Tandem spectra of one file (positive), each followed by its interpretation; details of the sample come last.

{"id": "S1", "charge": "1+", "pepmass": 225.1234, "mz_array": [93.070, 95.050, 95.086, 99.045, 109.065, 119.086, 123.081, 137.060, 137.096, 147.080, 151.087, 165.055, 165.091, 175.087, 179.070, 179.087, 179.104, 180.102, 183.113, 193.098, 197.097, 207.114], "intensity_array": [0.04, 0.04, 0.03, 0.03, 0.03, 0.05, 0.04, 0.05, 0.03, 0.03, 0.27, 0.06, 0.04, 0.06, 0.07, 0.03, 0.03, 0.04, 1.00, 0.18, 0.04, 0.18], "ion": ["", "", "", "", "", "C9H11+", "", "C8H9O2+", "", "", "C8H11N2O+", "C9H9O3+", "C10H13O2+", "C10H11N2O+", "C10H11O3+", "", "", "", "C9H15N2O2+", "C10H13N2O2+", "", "C11H15N2O2+"]}
Assignment: Likely formula C11H16N2O3 ([M+H]+, ion C11H17N2O3+). Eluted at 2.9 min.

{"id": "S2", "charge": "1+", "pepmass": 240.1707, "mz_array": [58.066, 83.086, 84.081, 84.960, 110.097, 138.092, 156.102, 195.149, 208.061, 223.144, 240.171], "intensity_array": [1.00, 0.03, 0.07, 0.06, 0.22, 0.12, 0.04, 0.68, 0.03, 0.03, 0.02], "ion": ["C3H8N+", "", "C5H10N+", "", "C7H12N+", "C8H12NO+", "C8H14NO2+", "C11H19N2O+", "", "", "precursor"]}
Assignment: Composition C12H22N3O2+; not identified further. Eluted at 3.0 min.

{"id": "S3", "charge": "1+", "pepmass": 267.1803, "mz_array": [59.050, 89.060, 105.070, 107.086, 119.086, 121.102, 133.064, 133.086, 133.102, 135.081, 147.080, 149.096, 152.107, 161.096, 175.076, 175.111, 179.071, 206.117, 219.122, 222.113, 235.110, 249.121], "intensity_array": [0.62, 1.00, 0.07, 0.08, 0.08, 0.07, 0.08, 0.43, 0.08, 0.07, 0.08, 0.08, 0.10, 0.09, 0.09, 0.08, 0.07, 0.09, 0.10, 0.10, 0.08, 0.10], "ion": ["C3H7O+", "C4H9O2+", "C8H9+", "C8H11+", "C9H11+", "C9H13+", "C9H9O+", "C6H13O3+", "C10H13+", "C9H11O+", "", "C10H13O+", "", "", "", "", "", "", "", "", "", ""]}
Assignment: Likely formula C12H26O6 ([M+H]+, ion C12H27O6+). Eluted at 2.8 min.

{"id": "S4", "charge": "1+", "pepmass": 352.1392, "mz_array": [74.097, 110.060, 122.060, 145.101, 150.055, 162.091, 182.081, 202.086, 218.081, 246.111, 256.098, 260.092, 274.108, 288.124, 292.084, 292.120, 302.102, 306.098, 306.135, 316.120, 320.114, 334.129], "intensity_array": [0.80, 0.14, 0.37, 0.15, 1.00, 0.13, 0.25, 0.14, 0.26, 0.14, 0.12, 0.29, 0.28, 0.17, 0.14, 0.20, 0.54, 0.17, 0.19, 0.15, 0.28, 0.56], "ion": ["C4H12N+", "C6H8NO+", "C7H8NO+", "C11H13+", "C8H8NO2+", "C10H12NO+", "C9H12NO3+", "", "", "", "C15H14NO3+", "C14H14NO4+", "C15H16NO4+", "C16H18NO4+", "", "C15H18NO5+", "", "C15H16NO6+", "C16H20NO5+", "C17H18NO5+", "C16H18NO6+", "C17H20NO6+"]}
Assignment: Likely formula C17H21NO7 ([M+H]+, ion C17H22NO7+). Eluted at 2.9 min.

{"id": "S5", "charge": "1+", "pepmass": 218.1388, "mz_array": [55.055, 58.066, 73.065, 98.060, 101.060, 118.087, 126.055, 154.050, 158.082, 158.118, 186.113, 194.943, 218.138], "intensity_array": [0.08, 0.94, 0.81, 0.03, 0.04, 1.00, 0.06, 0.03, 0.11, 0.22, 0.09, 0.06, 0.03], "ion": ["C4H7+", "C3H8N+", "C4H9O+", "", "C5H9O2+", "C5H12NO2+", "", "", "C7H12NO3+", "C8H16NO2+", "C9H16NO3+", "", "precursor"]}
Assignment: Composition C10H20NO4+; not identified further. Eluted at 2.9 min.

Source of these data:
Source given for the study: environmental samples
Instrument: Q Exactive HF
Study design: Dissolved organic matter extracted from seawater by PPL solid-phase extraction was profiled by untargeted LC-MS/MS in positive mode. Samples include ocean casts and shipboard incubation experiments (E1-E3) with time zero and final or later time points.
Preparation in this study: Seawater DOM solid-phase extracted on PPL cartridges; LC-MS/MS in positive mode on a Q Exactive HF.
Setting: ocean cast 43
Method: LC-MS/MS positive mode, Q Exactive HF
Material: seawater dissolved organic matter
Extract: PPL solid-phase extraction
Data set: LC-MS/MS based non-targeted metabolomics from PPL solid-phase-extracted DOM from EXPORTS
